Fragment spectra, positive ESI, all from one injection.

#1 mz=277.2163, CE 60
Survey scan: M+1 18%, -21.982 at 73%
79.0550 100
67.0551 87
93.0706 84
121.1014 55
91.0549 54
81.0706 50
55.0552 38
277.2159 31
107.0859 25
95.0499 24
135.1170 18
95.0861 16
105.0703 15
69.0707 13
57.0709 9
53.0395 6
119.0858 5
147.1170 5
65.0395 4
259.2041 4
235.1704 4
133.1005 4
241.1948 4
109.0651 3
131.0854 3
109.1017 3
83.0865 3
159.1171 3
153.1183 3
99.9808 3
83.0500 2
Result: Assigned ions: 121.1014 C9H13+, 93.0706 C7H9+, 79.0550 C6H7+, 67.0551 C5H7+. Ion formula C18H29O2+; adduct and structure open. Estimated probability 1.00. Eluted at 7.3 min.

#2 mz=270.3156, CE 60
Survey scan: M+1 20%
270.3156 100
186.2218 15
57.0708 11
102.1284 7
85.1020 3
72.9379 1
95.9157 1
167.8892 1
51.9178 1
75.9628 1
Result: Assigned ions: 186.2218 C12H28N+, 57.0708 C4H9+. Ion formula C18H40N+; adduct and structure open. Likely class: Organonitrogen compounds. Estimated probability 1.00. Eluted at 7.1 min.

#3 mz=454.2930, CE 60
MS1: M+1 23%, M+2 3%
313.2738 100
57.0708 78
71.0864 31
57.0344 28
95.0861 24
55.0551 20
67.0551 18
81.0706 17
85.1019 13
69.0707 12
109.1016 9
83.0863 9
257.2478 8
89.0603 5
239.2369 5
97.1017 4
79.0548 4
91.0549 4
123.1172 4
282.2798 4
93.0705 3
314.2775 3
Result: Level 3: LPE 16:0 | C21H44NO7P | [M+H]+. Eluted at 7.0 min.

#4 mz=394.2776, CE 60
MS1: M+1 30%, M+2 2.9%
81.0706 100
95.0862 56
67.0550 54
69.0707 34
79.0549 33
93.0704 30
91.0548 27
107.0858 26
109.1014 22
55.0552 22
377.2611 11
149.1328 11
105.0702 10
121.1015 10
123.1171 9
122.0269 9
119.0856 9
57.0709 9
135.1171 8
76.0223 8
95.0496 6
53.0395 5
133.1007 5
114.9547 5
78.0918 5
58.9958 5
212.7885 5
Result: Ion formula C23H40NO2S+; adduct and structure open. Likely class: Prenol lipids. Estimated probability 1.00. Eluted at 7.0 min.

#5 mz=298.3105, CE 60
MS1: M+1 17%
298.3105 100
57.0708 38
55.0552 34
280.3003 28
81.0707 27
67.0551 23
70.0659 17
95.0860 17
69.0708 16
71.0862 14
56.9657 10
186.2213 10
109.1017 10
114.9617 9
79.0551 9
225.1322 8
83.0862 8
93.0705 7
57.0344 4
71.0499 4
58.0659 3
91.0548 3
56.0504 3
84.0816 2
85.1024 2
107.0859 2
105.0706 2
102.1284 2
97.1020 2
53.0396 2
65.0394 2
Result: Fragments: 81.0707 C6H9+, 67.0551 C5H7+, 57.0708 C4H9+, 55.0552 C4H7+. Ion C19H40NO+, likely [M+H]+ of C19H39NO; structure open. Estimated probability 0.91. Eluted at 6.8 min.

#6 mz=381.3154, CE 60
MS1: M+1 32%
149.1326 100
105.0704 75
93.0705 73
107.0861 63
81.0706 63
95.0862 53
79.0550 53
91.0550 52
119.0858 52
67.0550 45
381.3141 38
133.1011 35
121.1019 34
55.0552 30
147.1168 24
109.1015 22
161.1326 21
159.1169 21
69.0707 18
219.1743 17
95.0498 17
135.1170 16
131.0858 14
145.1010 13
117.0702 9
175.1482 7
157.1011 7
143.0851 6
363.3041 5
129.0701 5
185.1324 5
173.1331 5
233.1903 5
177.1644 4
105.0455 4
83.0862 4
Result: Fragments: 149.1326 C11H17+, 107.0861 C8H11+, 105.0704 C8H9+, 93.0705 C7H9+. Ion formula C27H41O+; adduct and structure open. Estimated probability 0.99. Eluted at 7.3 min.
Chance of each structure: C=C(C)C=CC=C(C)C1=CCC2C3CCC4CC(O)CCC4(C)C3CCC12C as [M+H]+ (18%); Secalciferol, C=C1CCC(O)CC1=CC=C1CCCC2(C)C1CCC2C(C)CCC(O)C(C)(C)O as [M+H-2H2O]+ (4%); something else (78%)

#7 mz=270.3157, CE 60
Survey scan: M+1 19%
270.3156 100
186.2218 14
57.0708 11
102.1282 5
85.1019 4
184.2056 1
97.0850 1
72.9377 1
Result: Assigned ions: 186.2218 C12H28N+, 102.1282 C6H16N+, 85.1019 C6H13+, 57.0708 C4H9+. Ion formula C18H40N+; adduct and structure open. Estimated probability 1.00. Eluted at 6.7 min.

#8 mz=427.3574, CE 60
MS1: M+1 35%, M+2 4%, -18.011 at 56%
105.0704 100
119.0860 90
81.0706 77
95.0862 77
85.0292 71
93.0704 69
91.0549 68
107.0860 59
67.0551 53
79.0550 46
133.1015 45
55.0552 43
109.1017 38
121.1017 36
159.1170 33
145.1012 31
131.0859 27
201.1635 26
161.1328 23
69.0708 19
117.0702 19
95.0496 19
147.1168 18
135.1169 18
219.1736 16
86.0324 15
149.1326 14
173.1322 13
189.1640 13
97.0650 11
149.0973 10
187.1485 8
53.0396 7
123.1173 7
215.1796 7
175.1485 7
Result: Fragments: 119.0860 C9H11+, 105.0704 C8H9+, 95.0862 C7H11+, 81.0706 C6H9+. Ion formula C29H47O2+; adduct and structure open. Estimated probability 0.99. Eluted at 6.9 min.

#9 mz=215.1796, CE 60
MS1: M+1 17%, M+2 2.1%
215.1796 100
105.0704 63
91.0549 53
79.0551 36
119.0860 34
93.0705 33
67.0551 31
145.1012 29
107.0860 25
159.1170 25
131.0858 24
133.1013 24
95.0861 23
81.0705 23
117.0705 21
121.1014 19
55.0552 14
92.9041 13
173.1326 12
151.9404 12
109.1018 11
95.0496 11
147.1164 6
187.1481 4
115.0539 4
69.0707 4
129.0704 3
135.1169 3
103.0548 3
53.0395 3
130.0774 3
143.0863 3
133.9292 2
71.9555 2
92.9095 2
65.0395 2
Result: Ion formula C16H23+; adduct and structure open. Estimated probability 0.98. Eluted at 6.8 min.

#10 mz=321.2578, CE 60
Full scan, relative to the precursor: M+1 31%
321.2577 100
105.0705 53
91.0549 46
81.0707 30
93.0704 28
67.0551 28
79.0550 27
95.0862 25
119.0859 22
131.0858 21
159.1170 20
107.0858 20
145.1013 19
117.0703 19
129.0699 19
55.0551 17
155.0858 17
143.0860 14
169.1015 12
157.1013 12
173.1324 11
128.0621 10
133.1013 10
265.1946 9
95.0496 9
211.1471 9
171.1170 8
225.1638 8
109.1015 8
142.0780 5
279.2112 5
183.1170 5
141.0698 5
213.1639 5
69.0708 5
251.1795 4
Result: Ion formula C24H33+; adduct and structure open. Another ion of the same compound would help confirm this. Estimated probability 0.95. Eluted at 6.8 min.

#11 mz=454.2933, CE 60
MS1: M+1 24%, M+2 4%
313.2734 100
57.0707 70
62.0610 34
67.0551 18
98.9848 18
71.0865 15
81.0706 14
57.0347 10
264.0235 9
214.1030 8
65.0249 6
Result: Main product ions: 98.9848 H4O4P+, 67.0551 C5H7+, 62.0610 C2H8NO+, 57.0707 C4H9+. Fragments are those of a lysophosphatidylethanolamine. Mass fits LPE 16:0, C21H44NO7P, as [M+H]+. Eluted at 7.4 min.

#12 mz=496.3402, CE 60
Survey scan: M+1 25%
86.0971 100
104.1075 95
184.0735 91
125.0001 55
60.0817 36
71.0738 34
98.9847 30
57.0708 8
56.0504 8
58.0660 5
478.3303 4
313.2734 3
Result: Lipid: LPC 16:0 (C24H50NO7P, [M+H]+). Eluted at 7.4 min.

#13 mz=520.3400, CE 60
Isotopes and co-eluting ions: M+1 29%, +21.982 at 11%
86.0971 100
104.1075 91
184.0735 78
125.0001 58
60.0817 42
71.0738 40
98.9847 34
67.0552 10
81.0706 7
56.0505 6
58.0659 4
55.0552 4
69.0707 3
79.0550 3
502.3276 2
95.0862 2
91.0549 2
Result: LPC 18:2, C26H50NO7P, [M+H]+; lysophosphatidylcholine by its class-specific fragments. Eluted at 6.9 min.

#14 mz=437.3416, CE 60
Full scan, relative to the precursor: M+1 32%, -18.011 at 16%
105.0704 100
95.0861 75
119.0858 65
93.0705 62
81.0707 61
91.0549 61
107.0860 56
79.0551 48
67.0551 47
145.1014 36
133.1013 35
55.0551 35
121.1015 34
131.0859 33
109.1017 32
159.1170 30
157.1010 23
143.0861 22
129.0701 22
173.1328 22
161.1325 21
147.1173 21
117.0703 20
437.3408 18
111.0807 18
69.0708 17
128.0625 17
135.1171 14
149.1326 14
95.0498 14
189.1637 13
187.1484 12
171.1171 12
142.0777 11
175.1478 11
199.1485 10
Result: Ion formula C30H45O2+; adduct and structure open. Estimated probability 1.00. Eluted at 6.9 min.

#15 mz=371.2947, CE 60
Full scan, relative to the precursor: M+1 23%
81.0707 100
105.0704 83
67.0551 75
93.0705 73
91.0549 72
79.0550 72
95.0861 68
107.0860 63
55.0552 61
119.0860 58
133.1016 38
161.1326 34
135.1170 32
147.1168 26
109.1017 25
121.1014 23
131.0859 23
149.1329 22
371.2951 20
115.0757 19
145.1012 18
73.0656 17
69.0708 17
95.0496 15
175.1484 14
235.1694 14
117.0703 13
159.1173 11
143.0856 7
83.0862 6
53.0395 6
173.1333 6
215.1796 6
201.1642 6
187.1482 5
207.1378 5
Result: Ion formula C25H39O2+; adduct and structure open. Estimated probability 1.00. Eluted at 7.3 min.
Chance of each structure for C25H42O4 [M+H-2H2O]+: Methyl Deoxycholate, COC(=O)CCC(C)C1CCC2C3CCC4CC(O)CCC4(C)C3CC(O)C12C (8%); COC(=O)CCC(C)C1CCC2C3CCC4CC(O)CCC4(C)C3C(O)CC12C (3%); something else (89%)

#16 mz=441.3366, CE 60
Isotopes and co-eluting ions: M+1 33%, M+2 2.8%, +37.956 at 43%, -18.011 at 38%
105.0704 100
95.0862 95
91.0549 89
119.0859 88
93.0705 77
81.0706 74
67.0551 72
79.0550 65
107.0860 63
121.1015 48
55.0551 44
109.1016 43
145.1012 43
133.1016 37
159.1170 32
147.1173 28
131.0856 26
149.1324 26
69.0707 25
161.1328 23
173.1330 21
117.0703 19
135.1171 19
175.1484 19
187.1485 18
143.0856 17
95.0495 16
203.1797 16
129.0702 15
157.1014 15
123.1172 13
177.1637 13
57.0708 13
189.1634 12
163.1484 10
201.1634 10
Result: Ion formula C29H45O3+; adduct and structure open. Estimated probability 1.00. Eluted at 6.8 min.

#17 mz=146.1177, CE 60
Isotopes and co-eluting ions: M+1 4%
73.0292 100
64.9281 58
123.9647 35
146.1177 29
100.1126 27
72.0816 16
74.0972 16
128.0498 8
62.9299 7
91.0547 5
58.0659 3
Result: Ion formula C7H16NO2+; adduct and structure open. Estimated probability 1.00. Eluted at 7.1 min.

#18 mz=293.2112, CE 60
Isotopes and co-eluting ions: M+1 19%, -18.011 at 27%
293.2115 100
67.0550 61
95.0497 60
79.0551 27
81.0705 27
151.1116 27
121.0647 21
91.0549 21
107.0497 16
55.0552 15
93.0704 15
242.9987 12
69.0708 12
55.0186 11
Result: Fragment formulas: 95.0497 C6H7O+, 81.0705 C6H9+, 79.0551 C6H7+, 67.0550 C5H7+. Ion formula C18H29O3+; adduct and structure open. Estimated probability 1.00. Eluted at 7.0 min.

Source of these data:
Organism or sample type: Rattus norvegicus
Instrument: Thermo Q Exactive Orbitrap
Time: 2 weeks
Health: CCl4-induced liver fibrosis
Material: feces
Treatment: normal saline (CCl4 model control)
Run details: chromatography: Reversed phase; ACQUITY UPLC HSS T3 (100 x 2.1mm, 1.8um)
Data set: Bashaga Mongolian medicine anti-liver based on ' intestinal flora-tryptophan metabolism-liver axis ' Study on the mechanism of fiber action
